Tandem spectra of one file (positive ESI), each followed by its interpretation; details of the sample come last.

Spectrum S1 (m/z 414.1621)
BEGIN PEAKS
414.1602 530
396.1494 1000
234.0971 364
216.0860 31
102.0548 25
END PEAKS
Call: Ion C15H28NO12+, likely [M+H]+ of C15H27NO12; structure open. It comes off at 18.7 min.
Peak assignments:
234.0971 C9H16NO6+
396.1494 C15H26NO11+ (H2O lost)
414.1602 precursor

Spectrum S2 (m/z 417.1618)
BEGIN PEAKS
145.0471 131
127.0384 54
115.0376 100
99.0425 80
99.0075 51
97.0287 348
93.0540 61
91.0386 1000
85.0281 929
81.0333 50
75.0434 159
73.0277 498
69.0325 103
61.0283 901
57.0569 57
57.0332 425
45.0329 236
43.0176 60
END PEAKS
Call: Ion C15H29O13+, likely [M+H]+ of C15H28O13; structure open. Class: Glycerolipids. It comes off at 18.2 min.
Peak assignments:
43.0176 C2H3O+
45.0329 C2H5O+
57.0332 C3H5O+
61.0283 C2H5O2+
69.0325 C4H5O+
73.0277 C3H5O2+
75.0434 C3H7O2+
81.0333 C5H5O+
85.0281 C4H5O2+
91.0386 C3H7O3+
93.0540 C3H9O3+
97.0287 C5H5O2+
99.0075 C4H3O3+
127.0384 C6H7O3+

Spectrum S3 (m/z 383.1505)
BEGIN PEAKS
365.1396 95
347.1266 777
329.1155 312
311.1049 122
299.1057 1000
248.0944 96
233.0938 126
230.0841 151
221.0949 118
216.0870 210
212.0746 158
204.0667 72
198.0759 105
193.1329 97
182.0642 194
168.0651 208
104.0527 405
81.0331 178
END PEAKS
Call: Ion C14H27N2O8S+, likely [M+H]+ of C14H26N2O8S; structure open. Class: Carboxylic acids and derivatives. It comes off at 5.3 min.
Peak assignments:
81.0331 C5H5O+
104.0527 C4H10NS+
168.0651 C8H10NO3+
193.1329 C11H17N2O+
198.0759 C9H12NO4+
216.0870 C9H14NO5+
221.0949 C8H17N2O3S+
230.0841 C10H16NO3S+
248.0944 C10H18NO4S+
299.1057 C13H19N2O4S+ (CH8O4 lost)
311.1049 C14H19N2O4S+ (H8O4 lost)
329.1155 C14H21N2O5S+ (3 H2O lost)
347.1266 C14H23N2O6S+ (2 H2O lost)
Chance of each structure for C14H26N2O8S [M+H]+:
CSCCC(NCC(=O)C(O)C(O)C(O)CO)C(=O)NC(C)C(=O)O (in silico) 9%
CSCCC(NC(=O)C(C)NCC(=O)C(O)C(O)C(O)CO)C(=O)O (in silico) 3%
something else 88%

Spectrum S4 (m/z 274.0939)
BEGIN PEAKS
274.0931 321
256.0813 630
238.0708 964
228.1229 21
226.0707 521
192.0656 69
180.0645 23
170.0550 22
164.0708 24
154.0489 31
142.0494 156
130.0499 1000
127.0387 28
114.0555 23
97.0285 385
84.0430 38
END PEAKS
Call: The ion is C11H16NO7+. It comes off at 14.5 min.
Peak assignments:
97.0285 C5H5O2+
130.0499 C5H8NO3+
142.0494 C6H8NO3+
192.0656 C10H10NO3+ (CH6O4 lost)
226.0707 C10H12NO5+ (CH4O2 lost)
238.0708 C11H12NO5+ (2 H2O lost)
256.0813 C11H14NO6+ (H2O lost)
274.0931 precursor
Chance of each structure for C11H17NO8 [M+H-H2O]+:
N-Fructosyl pyroglutamate, O=C(O)C1CCC(=O)N1CC1(O)OC(CO)C(O)C1O 12%
O=C(O)C1CCC(=O)N1CC1(O)OCC(O)C(O)C1O 7%
O=C(CN1C(=O)CCC1C(=O)O)C(O)C(O)C(O)CO 4%
something else 77%

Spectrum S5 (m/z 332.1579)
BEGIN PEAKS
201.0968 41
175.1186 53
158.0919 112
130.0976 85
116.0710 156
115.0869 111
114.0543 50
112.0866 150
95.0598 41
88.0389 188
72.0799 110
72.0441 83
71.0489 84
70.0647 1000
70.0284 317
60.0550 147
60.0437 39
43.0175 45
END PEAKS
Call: Ion C12H22N5O6+, likely [M+H]+ of C12H21N5O6; structure open. It comes off at 18.0 min.
Peak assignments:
43.0175 C2H3O+
70.0284 C3H4NO+
70.0647 C4H8N+
71.0489 C4H7O+
72.0441 C3H6NO+
72.0799 C4H10N+
88.0389 C3H6NO2+
95.0598 C5H7N2+
112.0866 C5H10N3+
114.0543 C5H8NO2+
115.0869 C5H11N2O+
116.0710 C5H10NO2+
130.0976 C5H12N3O+
158.0919 C6H12N3O2+
175.1186 C6H15N4O2+
201.0968 C7H13N4O3+

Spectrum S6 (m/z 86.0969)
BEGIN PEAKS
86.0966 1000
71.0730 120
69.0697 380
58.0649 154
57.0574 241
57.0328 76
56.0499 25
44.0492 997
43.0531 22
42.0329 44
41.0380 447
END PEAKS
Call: Ion C5H12N+, likely [M+H]+ of C5H11N; structure open. It comes off at 12.5 min.
Peak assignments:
41.0380 C3H5+ (C2H7N lost)
42.0329 C2H4N+ (C3H8 lost)
44.0492 C2H6N+ (C3H6 lost)
58.0649 C3H8N+ (C2H4 lost)
69.0697 C5H9+ (NH3 lost)
86.0966 precursor
Chance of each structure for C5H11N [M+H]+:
pentan-2-imine, CCCC(C)=N 14%
2-methylbutan-1-imine, CCC(C)C=N 3%
something else 83%

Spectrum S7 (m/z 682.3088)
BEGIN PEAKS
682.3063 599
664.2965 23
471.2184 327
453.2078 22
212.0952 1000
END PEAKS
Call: Ion C33H39F3N9O4+; neutral C33H38F3N9O4, RDBE 18; structure open. It comes off at 22.8 min.
Peak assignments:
212.0952 C5H12F2N5O2+
682.3063 precursor

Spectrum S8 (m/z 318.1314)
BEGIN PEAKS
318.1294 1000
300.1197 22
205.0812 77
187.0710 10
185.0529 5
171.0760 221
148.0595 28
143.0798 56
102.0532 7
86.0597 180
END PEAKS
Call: Ion C12H20N3O7+, likely [M+H]+ of C12H19N3O7; structure open. Class: Carboxylic acids and derivatives. It comes off at 19.2 min.
Peak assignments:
86.0597 C4H8NO+
148.0595 C5H10NO4+
171.0760 C7H11N2O3+
187.0710 C7H11N2O4+
205.0812 C7H13N2O5+
318.1294 precursor
Chance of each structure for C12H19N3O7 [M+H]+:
O=C(O)CCC(NC(=O)CNC(=O)C1CC(O)CN1)C(=O)O (in silico) 22%
something else 78%

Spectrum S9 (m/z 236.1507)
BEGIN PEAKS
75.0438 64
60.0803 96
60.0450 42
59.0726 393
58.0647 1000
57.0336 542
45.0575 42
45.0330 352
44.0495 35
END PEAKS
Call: The ion is C10H22NO5+. It comes off at 13.3 min.
Peak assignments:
45.0330 C2H5O+
57.0336 C3H5O+
58.0647 C3H8N+
60.0450 C2H6NO+
60.0803 C3H10N+
75.0438 C3H7O2+
Chance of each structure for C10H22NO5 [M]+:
COC1OC(C[N+](C)(C)C)C(O)C(O)C1O 15%
COC1OC(CO)C(O)C(O)C1[N+](C)(C)C 12%
C[N+](C)(C)CC(O)CC(=O)OCC(O)CO (in silico) 4%
something else 69%

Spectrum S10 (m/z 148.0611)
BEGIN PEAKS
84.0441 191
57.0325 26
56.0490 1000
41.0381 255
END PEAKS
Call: The ion is C5H10NO4+. Class: Carboxylic acids and derivatives. It comes off at 17.2 min.
Peak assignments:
41.0381 C3H5+
56.0490 C3H6N+ (C2H4O4 lost)
84.0441 C4H6NO+ (CH2O2 + H2O lost)

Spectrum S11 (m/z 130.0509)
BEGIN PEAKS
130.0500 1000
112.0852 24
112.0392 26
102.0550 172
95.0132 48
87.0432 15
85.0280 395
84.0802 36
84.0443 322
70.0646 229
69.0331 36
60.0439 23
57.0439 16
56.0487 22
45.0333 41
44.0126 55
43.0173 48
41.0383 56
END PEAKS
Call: The ion is C5H8NO3+. It comes off at 13.4 min.
Peak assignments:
41.0383 C3H5+ (C2H3NO3 lost)
43.0173 C2H3O+ (C3H5NO2 lost)
44.0126 CH2NO+ (C4H6O2 lost)
45.0333 C2H5O+ (C3H3NO2 lost)
56.0487 C3H6N+ (C2H2O3 lost)
60.0439 C2H6NO+ (C3H2O2 lost)
69.0331 C4H5O+ (CH3NO2 lost)
84.0443 C4H6NO+ (CH2O2 lost)
85.0280 C4H5O2+ (CH3NO lost)
95.0132 C5H3O2+ (H2O + NH3 lost)
102.0550 C4H8NO2+ (CO lost)
112.0392 C5H6NO2+ (H2O lost)
130.0500 precursor

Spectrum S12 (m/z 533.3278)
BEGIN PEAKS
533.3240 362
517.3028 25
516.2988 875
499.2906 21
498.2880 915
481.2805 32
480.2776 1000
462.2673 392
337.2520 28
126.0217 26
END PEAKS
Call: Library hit: Taurocholic acid; C26H45NO7S; [M+NH4]+; CC(CCC(=O)NCCS(=O)(=O)O)C1CCC2C3C(O)CC4CC(O)CCC4(C)C3CC(O)C12C. Compound class: Steroids and steroid derivatives. It comes off at 4.2 min.
Peak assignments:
462.2673 C26H40NO4S+ (H9NO3 lost)
480.2776 C26H42NO5S+ (2 H2O + NH3 lost)
498.2880 C26H44NO6S+ (H2O + NH3 lost)
516.2988 C26H46NO7S+ (NH3 lost)
533.3240 precursor

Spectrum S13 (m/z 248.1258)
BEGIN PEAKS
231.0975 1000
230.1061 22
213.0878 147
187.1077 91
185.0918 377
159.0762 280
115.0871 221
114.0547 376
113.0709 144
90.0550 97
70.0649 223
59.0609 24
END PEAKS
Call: Ion C9H18N3O5+, likely [M+H]+ of C9H17N3O5; structure open. Class: Carboxylic acids and derivatives. It comes off at 12.3 min.
Peak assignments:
70.0649 C4H8N+
90.0550 C3H8NO2+
113.0709 C5H9N2O+
114.0547 C5H8NO2+
115.0871 C5H11N2O+
159.0762 C6H11N2O3+ (C3H7NO2 lost)
185.0918 C8H13N2O3+ (CH5NO2 lost)
187.1077 C8H15N2O3+ (CH3NO2 lost)
231.0975 C9H15N2O5+ (NH3 lost)

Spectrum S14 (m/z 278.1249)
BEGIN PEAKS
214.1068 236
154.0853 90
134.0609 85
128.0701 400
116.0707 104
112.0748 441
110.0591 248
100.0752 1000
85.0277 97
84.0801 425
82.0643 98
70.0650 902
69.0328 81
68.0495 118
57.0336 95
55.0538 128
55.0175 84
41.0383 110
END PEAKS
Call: Ion C11H20NO7+, likely [M+H]+ of C11H19NO7; structure open. It comes off at 14.1 min.
Peak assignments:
41.0383 C3H5+
55.0175 C3H3O+
55.0538 C4H7+
57.0336 C3H5O+
68.0495 C4H6N+
69.0328 C4H5O+
70.0650 C4H8N+
82.0643 C5H8N+
84.0801 C5H10N+
85.0277 C4H5O2+
100.0752 C5H10NO+
110.0591 C6H8NO+
112.0748 C6H10NO+
116.0707 C5H10NO2+
128.0701 C6H10NO2+
154.0853 C8H12NO2+
214.1068 C10H16NO4+ (CH2O2 + H2O lost)
Chance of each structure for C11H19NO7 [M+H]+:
O=C(CN1CCCC1C(=O)O)C(O)C(O)C(O)CO 18%
O=C(O)C1CCCN1CC1(O)OCC(O)C(O)C1O 13%
N-(1-Deoxy-1-fructosyl)proline, O=C(O)C1CCCN1CC1(O)OC(CO)C(O)C1O 8%
O=C(O)C1CCCN1C1C(O)OC(CO)C(O)C1O 3%
something else 58%

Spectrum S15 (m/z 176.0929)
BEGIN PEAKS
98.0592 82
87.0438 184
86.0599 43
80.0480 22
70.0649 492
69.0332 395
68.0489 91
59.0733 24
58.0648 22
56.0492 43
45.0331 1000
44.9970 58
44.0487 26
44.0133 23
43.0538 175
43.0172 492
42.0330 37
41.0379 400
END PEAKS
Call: Ion C7H14NO4+, likely [M+H]+ of C7H13NO4; structure open. It comes off at 15.5 min.
Peak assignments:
41.0379 C3H5+
43.0172 C2H3O+
43.0538 C3H7+
44.9970 CHO2+
45.0331 C2H5O+
56.0492 C3H6N+
68.0489 C4H6N+
69.0332 C4H5O+
70.0649 C4H8N+
86.0599 C4H8NO+ (C3H6O3 lost)
87.0438 C4H7O2+ (C3H7NO2 lost)
98.0592 C5H8NO+ (C2H6O3 lost)
Chance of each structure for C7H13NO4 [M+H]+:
Spermidic acid, O=C(O)CCCNCCC(=O)O 22%
4-[(2-methoxyacetyl)amino]butanoic acid, COCC(=O)NCCCC(=O)O 3%
something else 75%

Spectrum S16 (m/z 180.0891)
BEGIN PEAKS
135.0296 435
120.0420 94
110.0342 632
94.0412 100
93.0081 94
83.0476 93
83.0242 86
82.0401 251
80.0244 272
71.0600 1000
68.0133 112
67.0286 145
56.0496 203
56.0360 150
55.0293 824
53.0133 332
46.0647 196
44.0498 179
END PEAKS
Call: Ion C7H10N5O+, likely [M+H]+ of C7H9N5O; structure open. Class: Imidazopyrimidines. It comes off at 8.7 min.
Peak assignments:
44.0498 C2H6N+
53.0133 C2HN2+
55.0293 C2H3N2+
56.0496 C3H6N+
67.0286 C3H3N2+
68.0133 C3H2NO+
71.0600 C3H7N2+
80.0244 C3H2N3+
82.0401 C3H4N3+ (C4H6N2O lost)
83.0242 C3H3N2O+ (C4H7N3 lost)
93.0081 C4HN2O+ (C3H9N3 lost)
110.0342 C4H4N3O+ (C3H6N2 lost)
135.0296 C5H3N4O+ (C2H7N lost)
Chance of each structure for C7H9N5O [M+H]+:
CN(C)c1nc2nc[nH]c2c(=O)[nH]1 35%
8-(dimethylamino)-3,7-dihydropurin-2-one, CN(C)c1nc2[nH]c(=O)ncc2[nH]1 4%
something else 61%

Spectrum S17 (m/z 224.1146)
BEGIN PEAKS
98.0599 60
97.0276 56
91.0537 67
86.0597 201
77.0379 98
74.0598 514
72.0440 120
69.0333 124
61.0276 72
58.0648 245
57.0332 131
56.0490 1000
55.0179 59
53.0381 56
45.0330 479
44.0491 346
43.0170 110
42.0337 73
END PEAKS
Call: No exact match. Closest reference: Miglitol, OCCN1CC(O)C(O)C(O)C1CO ([M+H]+ 208.1179), shifted by +15.9949 (+O). (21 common, 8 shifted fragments) That gives C8H17NO6 ([M+H]+). The scaffold is a hypothesis. It comes off at 16.2 min.
Peak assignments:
42.0337 C2H4N+
43.0170 C2H3O+
44.0491 C2H6N+
45.0330 C2H5O+
53.0381 C4H5+
55.0179 C3H3O+
56.0490 C3H6N+
57.0332 C3H5O+
58.0648 C3H8N+
61.0276 C2H5O2+
69.0333 C4H5O+
72.0440 C3H6NO+
74.0598 C3H8NO+
86.0597 C4H8NO+
98.0599 C5H8NO+

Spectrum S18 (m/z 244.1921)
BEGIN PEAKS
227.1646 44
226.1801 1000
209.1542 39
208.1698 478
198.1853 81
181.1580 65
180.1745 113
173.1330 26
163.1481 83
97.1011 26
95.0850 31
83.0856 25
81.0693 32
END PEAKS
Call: Ion C13H26NO3+, likely [M+H]+ of C13H25NO3; structure open. Class: Fatty Acyls. It comes off at 4.1 min.
Peak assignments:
163.1481 C12H19+ (CH7NO3 lost)
180.1745 C12H22N+ (CH2O2 + H2O lost)
181.1580 C12H21O+ (CH5NO2 lost)
198.1853 C12H24NO+ (CH2O2 lost)
208.1698 C13H22NO+ (2 H2O lost)
226.1801 C13H24NO2+ (H2O lost)
Chance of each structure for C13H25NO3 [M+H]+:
13-amino-13-oxotridecanoic acid, NC(=O)CCCCCCCCCCCC(=O)O (in silico) 21%
something else 79%

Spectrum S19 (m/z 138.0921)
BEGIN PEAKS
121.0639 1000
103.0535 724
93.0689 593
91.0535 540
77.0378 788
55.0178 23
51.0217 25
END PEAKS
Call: The ion is C8H12NO+. Class: Benzene and substituted derivatives. It comes off at 30.8 min.
Peak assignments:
77.0378 C6H5+ (C2H7NO lost)
91.0535 C7H7+ (CH5NO lost)
93.0689 C7H9+ (CH3NO lost)
103.0535 C8H7+ (H2O + NH3 lost)
121.0639 C8H9O+ (NH3 lost)

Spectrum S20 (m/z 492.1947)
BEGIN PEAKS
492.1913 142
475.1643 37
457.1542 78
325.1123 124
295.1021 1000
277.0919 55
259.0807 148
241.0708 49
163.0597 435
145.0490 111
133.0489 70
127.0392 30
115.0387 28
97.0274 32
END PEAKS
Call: Ion C17H34NO15+, likely [M+NH4]+ of C17H30O15; structure open. Class: Organooxygen compounds. It comes off at 18.3 min.
Peak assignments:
133.0489 C5H9O4+
145.0490 C6H9O4+
163.0597 C6H11O5+
241.0708 C11H13O6+
259.0807 C11H15O7+
295.1021 C11H19O9+
325.1123 C12H21O10+
457.1542 C17H29O14+ (H2O + NH3 lost)
492.1913 precursor
Chance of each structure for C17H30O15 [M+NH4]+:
OCC1OC(O)C(OC2OC(COC3OCC(O)C(O)C3O)C(O)C(O)C2O)C(O)C1O 8%
OCC1OC(OC2C(COC3OCC(O)C(O)C3O)OC(O)C(O)C2O)C(O)C(O)C1O 4%
something else 88%

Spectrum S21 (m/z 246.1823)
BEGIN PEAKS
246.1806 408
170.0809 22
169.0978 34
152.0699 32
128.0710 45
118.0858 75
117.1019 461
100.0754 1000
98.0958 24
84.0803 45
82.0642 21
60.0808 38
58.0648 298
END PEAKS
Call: Ion C11H24N3O3+, likely [M]+ of C11H24N3O3; structure open. Class: Carboxylic acids and derivatives. It comes off at 23.9 min.
Peak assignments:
58.0648 C3H8N+
84.0803 C5H10N+
100.0754 C5H10NO+
117.1019 C5H13N2O+
118.0858 C5H12NO2+
128.0710 C6H10NO2+
246.1806 precursor
Chance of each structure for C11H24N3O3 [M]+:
C[N+](C)(C)CC(=O)NCCCCC(N)C(=O)O 22%
C[N+](C)(C)CC(=O)NC(CCCCN)C(=O)O (in silico) 12%
something else 66%

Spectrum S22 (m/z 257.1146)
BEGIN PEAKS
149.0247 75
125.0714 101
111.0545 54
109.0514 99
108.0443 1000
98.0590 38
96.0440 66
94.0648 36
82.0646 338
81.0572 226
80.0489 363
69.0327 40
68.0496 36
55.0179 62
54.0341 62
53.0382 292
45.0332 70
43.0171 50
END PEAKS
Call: The ion is C11H17N2O5+. It comes off at 9.3 min.
Peak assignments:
43.0171 C2H3O+
45.0332 C2H5O+
53.0382 C4H5+
54.0341 C3H4N+
55.0179 C3H3O+
69.0327 C4H5O+
80.0489 C5H6N+
82.0646 C5H8N+
96.0440 C5H6NO+
108.0443 C6H6NO+
111.0545 C5H7N2O+
125.0714 C6H9N2O+
Chance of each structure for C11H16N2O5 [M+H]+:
1-(beta-Ribofuranosyl)-1,4-dihydronicotinamide, NC(=O)C1=CN(C2OC(CO)C(O)C2O)C=CC1 48%
something else 52%

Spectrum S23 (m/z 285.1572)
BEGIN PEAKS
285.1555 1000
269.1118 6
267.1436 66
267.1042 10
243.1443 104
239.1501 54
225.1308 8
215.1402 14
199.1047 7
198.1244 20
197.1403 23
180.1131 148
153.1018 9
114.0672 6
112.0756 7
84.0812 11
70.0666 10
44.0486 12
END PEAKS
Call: Ion C12H21N4O4+, likely [M+H]+ of C12H20N4O4; structure open. Class: Carboxylic acids and derivatives. It comes off at 10.5 min.
Peak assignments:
44.0486 C2H6N+
84.0812 C5H10N+
112.0756 C6H10NO+
153.1018 C8H13N2O+
180.1131 C9H14N3O+
239.1501 C11H19N4O2+ (CH2O2 lost)
243.1443 C10H19N4O3+ (C2H2O lost)
267.1436 C12H19N4O3+ (H2O lost)
285.1555 precursor

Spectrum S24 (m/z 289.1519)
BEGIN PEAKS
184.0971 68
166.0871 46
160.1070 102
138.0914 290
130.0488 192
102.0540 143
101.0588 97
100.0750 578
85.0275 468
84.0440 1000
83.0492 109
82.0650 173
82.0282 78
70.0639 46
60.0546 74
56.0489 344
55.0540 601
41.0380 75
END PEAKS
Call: Ion C11H21N4O5+, likely [M+H]+ of C11H20N4O5; structure open. Class: Carboxylic acids and derivatives. It comes off at 17.9 min.
Peak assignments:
41.0380 C3H5+
55.0540 C4H7+
56.0489 C3H6N+
82.0282 C4H4NO+
82.0650 C5H8N+
83.0492 C5H7O+
84.0440 C4H6NO+
85.0275 C4H5O2+
100.0750 C5H10NO+
101.0588 C5H9O2+
102.0540 C4H8NO2+
130.0488 C5H8NO3+
138.0914 C8H12NO+
160.1070 C6H14N3O2+
184.0971 C9H14NO3+
Chance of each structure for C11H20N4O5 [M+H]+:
N=C(N)NCCCCC(=O)NC(CCC(=O)O)C(=O)O (in silico) 22%
something else 78%

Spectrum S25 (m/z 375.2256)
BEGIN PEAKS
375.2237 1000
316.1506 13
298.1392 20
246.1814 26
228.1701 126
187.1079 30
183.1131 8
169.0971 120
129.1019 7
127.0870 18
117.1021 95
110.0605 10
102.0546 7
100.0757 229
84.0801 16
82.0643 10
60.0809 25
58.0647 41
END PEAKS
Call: The ion is C16H31N4O6+. Class: Carboxylic acids and derivatives. It comes off at 20.7 min.
Peak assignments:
58.0647 C3H8N+
60.0809 C3H10N+
82.0643 C5H8N+
84.0801 C5H10N+
100.0757 C5H10NO+
110.0605 C6H8NO+
117.1021 C5H13N2O+
127.0870 C6H11N2O+
169.0971 C8H13N2O2+
187.1079 C8H15N2O3+
228.1701 C11H22N3O2+
246.1814 C11H24N3O3+
298.1392 C13H20N3O5+ (C3H11NO lost)
375.2237 precursor

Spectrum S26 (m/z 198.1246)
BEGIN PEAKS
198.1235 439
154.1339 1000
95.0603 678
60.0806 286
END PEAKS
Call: The ion is C9H16N3O2+. It comes off at 13.4 min.
Peak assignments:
60.0806 C3H10N+
95.0603 C5H7N2+
154.1339 C8H16N3+ (CO2 lost)
198.1235 precursor

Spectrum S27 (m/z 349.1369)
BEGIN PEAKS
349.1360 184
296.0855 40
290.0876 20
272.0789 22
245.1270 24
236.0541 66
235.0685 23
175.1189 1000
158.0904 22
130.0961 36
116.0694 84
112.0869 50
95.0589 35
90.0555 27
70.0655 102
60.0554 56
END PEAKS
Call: Ion C12H21N4O8+, likely [M+H]+ of C12H20N4O8; structure open. Class: Carboxylic acids and derivatives. It comes off at 19.8 min.
Peak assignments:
70.0655 C4H8N+
112.0869 C5H10N3+
175.1189 C6H15N4O2+
236.0541 C11H10NO5+
349.1360 precursor
Chance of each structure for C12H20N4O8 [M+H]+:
N=C(N)NCCCC(NC(=O)C(O)(CC(=O)O)CC(=O)O)C(=O)O 17%
NC(N)=NCCCC(N)C(=O)OC(=O)CC(O)(CC(=O)O)C(=O)O 4%
N2-(2-Carboxymethyl-2-hydroxysuccinoyl)arginine, COC(=O)C(O)(CC(=O)O)C(=O)NC(CCCNC(=N)N)C(=O)O 3%
something else 76%

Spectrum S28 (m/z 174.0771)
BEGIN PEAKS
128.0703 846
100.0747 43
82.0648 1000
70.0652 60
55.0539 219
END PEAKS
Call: Ion C7H12NO4+, likely [M+H]+ of C7H11NO4; structure open. Class: Carboxylic acids and derivatives. It comes off at 15.1 min.
Peak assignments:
55.0539 C4H7+
70.0652 C4H8N+
82.0648 C5H8N+ (C2H4O4 lost)
100.0747 C5H10NO+ (C2H2O3 lost)
128.0703 C6H10NO2+ (CH2O2 lost)

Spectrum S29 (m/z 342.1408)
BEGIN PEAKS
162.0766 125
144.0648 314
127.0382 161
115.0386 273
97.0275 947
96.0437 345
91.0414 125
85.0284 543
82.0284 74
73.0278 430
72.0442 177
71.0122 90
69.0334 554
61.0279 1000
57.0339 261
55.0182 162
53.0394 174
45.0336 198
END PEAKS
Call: Ion C12H24NO10+, likely [M+H]+ of C12H23NO10; structure open. It comes off at 20.3 min.
Peak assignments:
45.0336 C2H5O+
53.0394 C4H5+
55.0182 C3H3O+
57.0339 C3H5O+
61.0279 C2H5O2+
69.0334 C4H5O+
71.0122 C3H3O2+
72.0442 C3H6NO+
73.0278 C3H5O2+
82.0284 C4H4NO+
85.0284 C4H5O2+
91.0414 C6H5N+•
96.0437 C5H6NO+
97.0275 C5H5O2+
115.0386 C5H7O3+
127.0382 C6H7O3+
144.0648 C6H10NO3+
162.0766 C6H12NO4+
Chance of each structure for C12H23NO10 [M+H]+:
Trehalosamine, NC1C(OC2OC(CO)C(O)C(O)C2O)OC(CO)C(O)C1O 8%
3-trehalosamine, NC1C(O)C(CO)OC(OC2OC(CO)C(O)C(O)C2O)C1O 5%
NC1C(OC2(CO)OC(CO)C(O)C2O)OC(CO)C(O)C1O 5%
NCC1(OC2OC(CO)C(O)C(O)C2O)OC(CO)C(O)C1O 5%
something else 77%

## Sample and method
Sample origin: Mus musculus
MS platform: Agilent 6545 series quadrupole
Preparation in this study: Feces extracted with methanol-water (3:1) with 13C/15N internal standards; ZIC-pHILIC HILIC LC, Agilent 6545 QTOF, positive mode, data-dependent MS/MS, m/z 85-1200.
This injection: mouse group: C; time: day 9; material: feces; strain: C57BL/6
Project: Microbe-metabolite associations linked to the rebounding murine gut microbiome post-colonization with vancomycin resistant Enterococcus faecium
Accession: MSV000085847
